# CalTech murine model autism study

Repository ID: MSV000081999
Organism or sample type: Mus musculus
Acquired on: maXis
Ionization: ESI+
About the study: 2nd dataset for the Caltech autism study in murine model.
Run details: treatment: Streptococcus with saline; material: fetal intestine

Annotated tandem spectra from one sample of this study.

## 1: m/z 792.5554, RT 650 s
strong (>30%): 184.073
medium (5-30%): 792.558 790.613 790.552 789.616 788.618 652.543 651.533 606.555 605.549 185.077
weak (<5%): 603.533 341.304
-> Ion formula C45H79NO8P+; adduct and structure open.
Assigned peaks: 792.558 = C45H79NO8P+ precursor; 652.543 = C39H75NO4P+; 651.533 = C43H71O4+; 605.549 = C39H73O4+; 603.533 = C39H71O4+; 341.304 = C21H41O3+; 184.073 = C5H15NO4P+

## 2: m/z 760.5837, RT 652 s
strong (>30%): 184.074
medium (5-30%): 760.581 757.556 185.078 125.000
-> Level 3: PC 34:1 | C42H82NO8P | [M+H]+.
Assigned peaks: 760.581 = C42H83NO8P+ precursor; 184.074 = C5H15NO4P+; 125.000 = C2H6O4P+

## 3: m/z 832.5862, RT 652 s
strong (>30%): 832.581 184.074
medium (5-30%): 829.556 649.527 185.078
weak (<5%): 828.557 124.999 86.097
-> C48H83NO8P+; most likely C48H82NO8P as [M+H]+. No structure assigned.
Assigned peaks: 832.581 = C48H83NO8P+ precursor; 184.074 = C5H15NO4P+; 124.999 = C2H6O4P+; 86.097 = C5H12N+

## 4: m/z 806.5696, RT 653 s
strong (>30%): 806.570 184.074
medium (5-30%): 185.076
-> phosphatidylcholine; PC 38:6; C46H80NO8P; [M+H]+. Sum composition; the individual chains are not resolved.
Assigned peaks: 806.570 = C46H81NO8P+ precursor; 184.074 = C5H15NO4P+

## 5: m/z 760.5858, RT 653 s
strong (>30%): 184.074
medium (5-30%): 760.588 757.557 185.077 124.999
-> Level 3: PC 34:1 | C42H82NO8P | [M+H]+.
Assigned peaks: 760.588 = C42H83NO8P+ precursor; 184.074 = C5H15NO4P+; 124.999 = C2H6O4P+

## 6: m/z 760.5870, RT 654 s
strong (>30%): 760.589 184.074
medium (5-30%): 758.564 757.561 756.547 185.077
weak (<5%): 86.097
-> Lipid: PC 34:1 (C42H82NO8P, [M+H]+).
Assigned peaks: 760.589 = C42H83NO8P+ precursor; 184.074 = C5H15NO4P+; 86.097 = C5H12N+

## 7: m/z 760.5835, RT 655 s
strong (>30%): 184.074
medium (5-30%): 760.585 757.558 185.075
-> Level 3: PC 34:1 | C42H82NO8P | [M+H]+. Sum composition; the individual chains are not resolved.

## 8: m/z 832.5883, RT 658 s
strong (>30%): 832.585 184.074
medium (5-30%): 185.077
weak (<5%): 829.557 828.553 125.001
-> Level 3: PC 40:7 | C48H82NO8P | [M+H]+.
Assigned peaks: 832.585 = C48H83NO8P+ precursor; 184.074 = C5H15NO4P+

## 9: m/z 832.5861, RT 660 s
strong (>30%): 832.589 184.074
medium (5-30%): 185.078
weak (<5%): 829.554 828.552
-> Level 3: PC 40:7 | C48H82NO8P | [M+H]+. Sum composition; the individual chains are not resolved.

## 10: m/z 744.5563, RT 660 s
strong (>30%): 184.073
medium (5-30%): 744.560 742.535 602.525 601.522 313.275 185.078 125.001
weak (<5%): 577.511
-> Ion formula C41H79NO8P+; adduct and structure open.
Assigned peaks: 744.560 = C41H79NO8P+ precursor; 184.073 = C5H15NO4P+

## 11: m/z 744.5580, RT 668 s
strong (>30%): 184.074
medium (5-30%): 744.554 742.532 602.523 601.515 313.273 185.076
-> C41H79NO8P+; most likely C41H78NO8P as [M+H]+. No structure assigned. Likely class: Glycerophospholipids.
Assigned peaks: 744.554 = C41H79NO8P+ precursor; 313.273 = C19H37O3+; 184.074 = C5H15NO4P+

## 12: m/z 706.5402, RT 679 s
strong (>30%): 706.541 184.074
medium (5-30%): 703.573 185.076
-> PC 30:0, C38H76NO8P, [M+H]+; phosphatidylcholine by its class-specific fragments. Sum composition; the individual chains are not resolved.

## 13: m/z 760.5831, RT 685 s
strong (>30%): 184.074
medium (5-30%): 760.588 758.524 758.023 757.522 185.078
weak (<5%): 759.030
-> Lipid: PC 34:1 (C42H82NO8P, [M+H]+). Only the total of carbons and double bonds is known.

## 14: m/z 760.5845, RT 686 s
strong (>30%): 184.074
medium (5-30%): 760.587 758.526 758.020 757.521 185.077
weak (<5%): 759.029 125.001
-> phosphatidylcholine; PC 34:1; C42H82NO8P; [M+H]+. Sum composition; the individual chains are not resolved.

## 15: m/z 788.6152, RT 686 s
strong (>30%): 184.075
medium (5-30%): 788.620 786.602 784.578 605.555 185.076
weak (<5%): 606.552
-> C44H87NO8P+; most likely C44H86NO8P as [M+H]+. No structure assigned.
Assigned peaks: 788.620 = C44H87NO8P+ precursor; 184.075 = C12H10NO+

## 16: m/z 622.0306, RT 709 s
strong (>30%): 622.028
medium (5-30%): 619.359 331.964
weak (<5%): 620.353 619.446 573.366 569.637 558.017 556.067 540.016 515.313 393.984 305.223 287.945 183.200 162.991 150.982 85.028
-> Unassigned.

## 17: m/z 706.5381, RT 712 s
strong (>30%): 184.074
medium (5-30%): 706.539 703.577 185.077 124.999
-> [M+H]+ of PC 30:0, C38H76NO8P (rule-based lipid annotation). Sum composition; the individual chains are not resolved.
Assigned peaks: 706.539 = C38H77NO8P+ precursor; 184.074 = C5H15NO4P+; 124.999 = C2H6O4P+

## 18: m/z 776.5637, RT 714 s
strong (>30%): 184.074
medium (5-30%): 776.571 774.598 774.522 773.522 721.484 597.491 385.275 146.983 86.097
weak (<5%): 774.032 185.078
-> No annotation.

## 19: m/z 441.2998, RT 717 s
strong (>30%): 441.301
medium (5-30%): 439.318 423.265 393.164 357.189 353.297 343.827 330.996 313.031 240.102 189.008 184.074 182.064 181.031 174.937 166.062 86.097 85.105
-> No annotation.

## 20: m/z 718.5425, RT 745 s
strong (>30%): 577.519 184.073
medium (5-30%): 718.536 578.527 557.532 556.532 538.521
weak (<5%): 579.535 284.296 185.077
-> Ion formula C39H77NO8P+; adduct and structure open.
Assigned peaks: 718.536 = C39H77NO8P+ precursor; 579.535 = C37H71O4+; 578.527 = C33H73NO4P+; 577.519 = C37H69O4+; 184.073 = C5H15NO4P+

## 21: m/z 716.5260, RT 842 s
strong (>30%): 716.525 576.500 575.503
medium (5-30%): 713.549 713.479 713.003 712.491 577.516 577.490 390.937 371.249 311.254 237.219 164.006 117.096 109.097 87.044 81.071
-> Fragments are those of a phosphatidylethanolamine. Mass fits PE 34:2, C39H74NO8P, as [M+H]+.
Assigned peaks: 716.525 = C39H75NO8P+ precursor; 577.516 = C37H69O4+; 575.503 = C37H67O4+; 87.044 = C4H7O2+; 81.071 = C6H9+

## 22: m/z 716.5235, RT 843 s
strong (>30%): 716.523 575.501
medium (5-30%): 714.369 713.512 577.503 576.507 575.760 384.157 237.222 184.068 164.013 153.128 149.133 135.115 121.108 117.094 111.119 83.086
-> Ion formula C39H75NO8P+; adduct and structure open. Likely class: Glycerophospholipids.
Assigned peaks: 716.523 = C39H75NO8P+ precursor; 575.501 = C37H67O4+; 384.157 = C18H27NO6P+; 153.128 = C10H17O+; 149.133 = C11H17+; 83.086 = C6H11+

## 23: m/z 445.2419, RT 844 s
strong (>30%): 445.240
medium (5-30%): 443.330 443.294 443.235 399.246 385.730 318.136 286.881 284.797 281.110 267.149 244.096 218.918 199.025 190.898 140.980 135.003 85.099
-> No confident match or formula.

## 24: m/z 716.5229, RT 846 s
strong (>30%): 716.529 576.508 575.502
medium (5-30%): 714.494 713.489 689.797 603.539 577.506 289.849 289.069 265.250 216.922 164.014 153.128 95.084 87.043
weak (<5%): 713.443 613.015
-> phosphatidylethanolamine; PE 34:2; C39H74NO8P; [M+H]+.
Assigned peaks: 716.529 = C39H75NO8P+ precursor; 575.502 = C37H67O4+; 153.128 = C10H17O+; 87.043 = C4H7O2+

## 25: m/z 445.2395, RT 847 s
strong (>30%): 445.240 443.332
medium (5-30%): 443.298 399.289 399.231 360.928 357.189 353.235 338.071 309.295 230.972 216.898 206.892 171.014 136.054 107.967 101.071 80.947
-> No confident match or formula.

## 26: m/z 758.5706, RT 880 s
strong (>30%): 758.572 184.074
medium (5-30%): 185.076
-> [M+H]+ of PC 34:2, C42H80NO8P (rule-based lipid annotation). Sum composition; the individual chains are not resolved.
Assigned peaks: 758.572 = C42H81NO8P+ precursor; 184.074 = C5H15NO4P+
